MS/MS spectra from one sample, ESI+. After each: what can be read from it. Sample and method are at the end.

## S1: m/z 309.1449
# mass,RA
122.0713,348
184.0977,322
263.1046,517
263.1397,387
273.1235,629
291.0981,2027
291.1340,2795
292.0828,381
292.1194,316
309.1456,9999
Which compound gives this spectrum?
Ion formula C15H21N2O5+; adduct and structure open. Retention 137 s.
Fragment ions: 309.1456: C15H21N2O5+ (precursor); 291.1340: C15H19N2O4+ (loss of H2O); 273.1235: C15H17N2O3+ (loss of 2 H2O); 263.1397: C14H19N2O3+ (loss of CH2O2); 184.0977: C9H14NO3+

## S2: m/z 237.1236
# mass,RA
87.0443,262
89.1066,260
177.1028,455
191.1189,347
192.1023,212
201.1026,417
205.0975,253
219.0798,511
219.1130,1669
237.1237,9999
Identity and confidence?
Ion formula C12H17N2O3+; adduct and structure open. Retention 133 s.
Fragment ions: 237.1237: C12H17N2O3+ (precursor); 219.1130: C12H15N2O2+ (loss of H2O); 205.0975: C11H13N2O2+ (loss of CH4O); 201.1026: C12H13N2O+ (loss of 2 H2O); 192.1023: C11H14NO2+ (loss of CH3NO); 191.1189: C11H15N2O+ (loss of CH2O2); 177.1028: C10H13N2O+ (loss of C2H4O2); 89.1066: C4H13N2+; 87.0443: C4H7O2+

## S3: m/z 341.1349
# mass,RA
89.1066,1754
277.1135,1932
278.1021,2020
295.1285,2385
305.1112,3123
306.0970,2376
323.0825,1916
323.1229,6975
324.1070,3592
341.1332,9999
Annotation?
Ion formula C15H21N2O7+; adduct and structure open. Retention 134 s.
Fragment ions: 341.1332: C15H21N2O7+ (precursor); 324.1070: C15H18NO7+ (loss of NH3); 323.1229: C15H19N2O6+ (loss of H2O); 306.0970: C15H16NO6+ (loss of H2O + NH3); 295.1285: C14H19N2O5+ (loss of CH2O2); 278.1021: C14H16NO5+ (loss of CH5NO2); 89.1066: C4H13N2+

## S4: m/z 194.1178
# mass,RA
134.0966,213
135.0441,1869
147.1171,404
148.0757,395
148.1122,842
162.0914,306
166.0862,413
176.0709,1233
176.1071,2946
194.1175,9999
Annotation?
Ion formula C11H16NO2+; adduct and structure open. Retention 129 s.
Fragment ions: 194.1175: C11H16NO2+ (precursor); 176.1071: C11H14NO+ (loss of H2O); 166.0862: C9H12NO2+ (loss of C2H4); 162.0914: C10H12NO+ (loss of CH4O); 148.1122: C10H14N+ (loss of CH2O2); 148.0757: C9H10NO+ (loss of C2H6O); 135.0441: C8H7O2+ (loss of C3H9N); 134.0966: C9H12N+ (loss of C2H4O2)

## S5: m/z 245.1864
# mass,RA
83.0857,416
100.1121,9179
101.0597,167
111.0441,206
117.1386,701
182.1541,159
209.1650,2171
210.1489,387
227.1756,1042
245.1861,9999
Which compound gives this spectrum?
C12H25N2O3+; most likely C12H24N2O3 as [M+H]+. No structure assigned. Retention 130 s.
Fragment ions: 245.1861: C12H25N2O3+ (precursor); 227.1756: C12H23N2O2+ (loss of H2O); 210.1489: C12H20NO2+ (loss of H2O + NH3); 209.1650: C12H21N2O+ (loss of 2 H2O); 117.1386: C6H17N2+; 100.1121: C6H14N+; 83.0857: C6H11+
Possible structures for C12H24N2O3 [M+H]+ (probability): 6-(6-aminohexylamino)-6-oxohexanoic acid, NCCCCCCNC(=O)CCCCC(=O)O (in silico) 22%; other 78%

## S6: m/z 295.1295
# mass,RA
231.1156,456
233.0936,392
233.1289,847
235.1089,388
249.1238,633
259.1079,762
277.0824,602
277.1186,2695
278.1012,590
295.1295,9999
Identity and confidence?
Ion formula C14H19N2O5+; adduct and structure open. Retention 132 s.
Fragment ions: 295.1295: C14H19N2O5+ (precursor); 277.1186: C14H17N2O4+ (loss of H2O); 259.1079: C14H15N2O3+ (loss of 2 H2O); 249.1238: C13H17N2O3+ (loss of CH2O2); 233.1289: C13H17N2O2+ (loss of CH2O3)

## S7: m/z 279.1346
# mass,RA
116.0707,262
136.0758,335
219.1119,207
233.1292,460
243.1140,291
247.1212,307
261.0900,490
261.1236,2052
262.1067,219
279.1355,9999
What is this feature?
Ion formula C14H19N2O4+; adduct and structure open. Retention 131 s.
Fragment ions: 279.1355: C14H19N2O4+ (precursor); 262.1067: C14H16NO4+ (loss of NH3); 261.1236: C14H17N2O3+ (loss of H2O); 233.1292: C13H17N2O2+ (loss of CH2O2); 136.0758: C8H10NO+; 116.0707: C5H10NO2+

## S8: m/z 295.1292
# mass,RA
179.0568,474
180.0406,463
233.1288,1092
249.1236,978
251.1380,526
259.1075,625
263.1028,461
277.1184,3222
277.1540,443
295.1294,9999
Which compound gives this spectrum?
Ion formula C14H19N2O5+; adduct and structure open. Retention 138 s.
Fragment ions: 295.1294: C14H19N2O5+ (precursor); 277.1184: C14H17N2O4+ (loss of H2O); 263.1028: C13H15N2O4+ (loss of CH4O); 259.1075: C14H15N2O3+ (loss of 2 H2O); 249.1236: C13H17N2O3+ (loss of CH2O2); 233.1288: C13H17N2O2+ (loss of CH2O3)

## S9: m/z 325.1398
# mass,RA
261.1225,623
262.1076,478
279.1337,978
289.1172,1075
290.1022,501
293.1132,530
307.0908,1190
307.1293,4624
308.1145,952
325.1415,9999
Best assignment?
Ion formula C15H21N2O6+; adduct and structure open. Retention 133 s.
Fragment ions: 325.1415: C15H21N2O6+ (precursor); 307.1293: C15H19N2O5+ (loss of H2O); 293.1132: C14H17N2O5+ (loss of CH4O); 290.1022: C15H16NO5+ (loss of H2O + NH3); 279.1337: C14H19N2O4+ (loss of CH2O2); 262.1076: C14H16NO4+ (loss of CH5NO2)

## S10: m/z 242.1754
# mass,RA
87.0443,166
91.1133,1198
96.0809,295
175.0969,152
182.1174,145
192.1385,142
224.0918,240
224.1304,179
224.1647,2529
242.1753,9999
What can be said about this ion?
Ion formula C13H24NO3+; adduct and structure open. Retention 125 s.
Fragment ions: 242.1753: C13H24NO3+ (precursor); 224.1647: C13H22NO2+ (loss of H2O); 192.1385: C12H18NO+ (loss of CH6O2); 182.1174: C10H16NO2+ (loss of C3H8O); 96.0809: C6H10N+; 87.0443: C4H7O2+

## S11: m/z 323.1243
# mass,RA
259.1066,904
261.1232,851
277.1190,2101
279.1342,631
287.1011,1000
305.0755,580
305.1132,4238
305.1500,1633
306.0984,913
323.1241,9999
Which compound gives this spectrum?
Ion formula C15H19N2O6+; adduct and structure open. Retention 127 s.
Fragment ions: 323.1241: C15H19N2O6+ (precursor); 306.0984: C15H16NO6+ (loss of NH3); 305.1132: C15H17N2O5+ (loss of H2O); 279.1342: C14H19N2O4+ (loss of CO2); 277.1190: C14H17N2O4+ (loss of CH2O2); 261.1232: C14H17N2O3+ (loss of CH2O3)

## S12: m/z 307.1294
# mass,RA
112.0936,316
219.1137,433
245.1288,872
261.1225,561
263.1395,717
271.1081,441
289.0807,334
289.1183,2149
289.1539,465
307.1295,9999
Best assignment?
Ion formula C15H19N2O5+; adduct and structure open. Retention 130 s.
Fragment ions: 307.1295: C15H19N2O5+ (precursor); 289.1183: C15H17N2O4+ (loss of H2O); 271.1081: C15H15N2O3+ (loss of 2 H2O); 263.1395: C14H19N2O3+ (loss of CO2); 245.1288: C14H17N2O2+ (loss of CH2O3); 219.1137: C12H15N2O2+ (loss of C3H4O3)

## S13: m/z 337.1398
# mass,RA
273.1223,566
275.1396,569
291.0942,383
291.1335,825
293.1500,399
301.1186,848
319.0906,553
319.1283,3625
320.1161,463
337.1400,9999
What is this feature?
C16H21N2O6+; most likely C16H20N2O6 as [M+H]+. No structure assigned. Retention 130 s.
Fragment ions: 337.1400: C16H21N2O6+ (precursor); 319.1283: C16H19N2O5+ (loss of H2O); 301.1186: C16H17N2O4+ (loss of 2 H2O); 293.1500: C15H21N2O4+ (loss of CO2); 291.1335: C15H19N2O4+ (loss of CH2O2); 275.1396: C15H19N2O3+ (loss of CH2O3)

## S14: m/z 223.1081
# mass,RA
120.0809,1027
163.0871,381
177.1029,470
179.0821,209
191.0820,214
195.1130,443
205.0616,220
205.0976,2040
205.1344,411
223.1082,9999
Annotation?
Ion formula C11H15N2O3+; adduct and structure open. Retention 127 s.
Fragment ions: 223.1082: C11H15N2O3+ (precursor); 205.0976: C11H13N2O2+ (loss of H2O); 195.1130: C10H15N2O2+ (loss of CO); 191.0820: C10H11N2O2+ (loss of CH4O); 179.0821: C9H11N2O2+ (loss of C2H4O); 177.1029: C10H13N2O+ (loss of CH2O2); 163.0871: C9H11N2O+ (loss of C2H4O2); 120.0809: C8H10N+

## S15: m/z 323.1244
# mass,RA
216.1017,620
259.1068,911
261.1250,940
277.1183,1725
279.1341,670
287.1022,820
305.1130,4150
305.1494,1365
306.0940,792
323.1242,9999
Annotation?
Ion formula C15H19N2O6+; adduct and structure open. Retention 135 s.
Fragment ions: 323.1242: C15H19N2O6+ (precursor); 305.1130: C15H17N2O5+ (loss of H2O); 287.1022: C15H15N2O4+ (loss of 2 H2O); 279.1341: C14H19N2O4+ (loss of CO2); 277.1183: C14H17N2O4+ (loss of CH2O2); 216.1017: C13H14NO2+

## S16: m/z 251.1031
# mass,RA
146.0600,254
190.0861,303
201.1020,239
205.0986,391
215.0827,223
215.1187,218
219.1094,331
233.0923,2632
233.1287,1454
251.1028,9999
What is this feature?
Ion formula C12H15N2O4+; adduct and structure open. Retention 128 s.
Fragment ions: 251.1028: C12H15N2O4+ (precursor); 233.0923: C12H13N2O3+ (loss of H2O); 190.0861: C11H12NO2+ (loss of CH3NO2); 146.0600: C9H8NO+

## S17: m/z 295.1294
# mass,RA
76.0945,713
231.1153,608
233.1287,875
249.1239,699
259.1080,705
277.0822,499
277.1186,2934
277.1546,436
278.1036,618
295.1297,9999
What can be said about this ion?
Ion formula C14H19N2O5+; adduct and structure open. Retention 126 s.
Fragment ions: 295.1297: C14H19N2O5+ (precursor); 277.1186: C14H17N2O4+ (loss of H2O); 259.1080: C14H15N2O3+ (loss of 2 H2O); 249.1239: C13H17N2O3+ (loss of CH2O2); 233.1287: C13H17N2O2+ (loss of CH2O3)

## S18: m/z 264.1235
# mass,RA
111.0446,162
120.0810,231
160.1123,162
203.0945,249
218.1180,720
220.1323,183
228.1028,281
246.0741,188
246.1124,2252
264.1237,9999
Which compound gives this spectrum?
Ion formula C14H18NO4+; adduct and structure open. Retention 127 s.
Fragment ions: 264.1237: C14H18NO4+ (precursor); 246.1124: C14H16NO3+ (loss of H2O); 228.1028: C14H14NO2+ (loss of 2 H2O); 218.1180: C13H16NO2+ (loss of CH2O2); 203.0945: C12H13NO2+•; 160.1123: C11H14N+; 120.0810: C8H10N+; 111.0446: C6H7O2+

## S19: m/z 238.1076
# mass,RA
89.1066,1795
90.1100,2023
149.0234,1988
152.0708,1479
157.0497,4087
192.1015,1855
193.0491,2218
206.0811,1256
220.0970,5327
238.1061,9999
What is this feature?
Ion formula C12H16NO4+; adduct and structure open. Retention 132 s.
Fragment ions: 238.1061: C12H16NO4+ (precursor); 220.0970: C12H14NO3+ (loss of H2O); 206.0811: C11H12NO3+ (loss of CH4O); 193.0491: C10H9O4+ (loss of C2H7N); 192.1015: C11H14NO2+ (loss of CH2O2); 157.0497: C7H9O4+ (loss of C5H7N); 152.0708: C8H10NO2+ (loss of C4H6O2); 149.0234: C8H5O3+ (loss of C4H11NO)

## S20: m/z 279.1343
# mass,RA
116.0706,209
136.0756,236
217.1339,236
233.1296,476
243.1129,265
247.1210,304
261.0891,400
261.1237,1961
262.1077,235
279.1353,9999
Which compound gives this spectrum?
Ion formula C14H19N2O4+; adduct and structure open. Retention 125 s.
Fragment ions: 279.1353: C14H19N2O4+ (precursor); 262.1077: C14H16NO4+ (loss of NH3); 261.1237: C14H17N2O3+ (loss of H2O); 243.1129: C14H15N2O2+ (loss of 2 H2O); 233.1296: C13H17N2O2+ (loss of CH2O2); 217.1339: C13H17N2O+ (loss of CH2O3); 136.0756: C8H10NO+; 116.0706: C5H10NO2+

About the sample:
Source given for the study: environmental samples
Acquired on: Q Exactive
Sample metadata: material: seawater dissolved organic matter extract; time: initial; extract: PPL solid-phase extraction, methanol eluate; setting: dark incubation experiment
Study: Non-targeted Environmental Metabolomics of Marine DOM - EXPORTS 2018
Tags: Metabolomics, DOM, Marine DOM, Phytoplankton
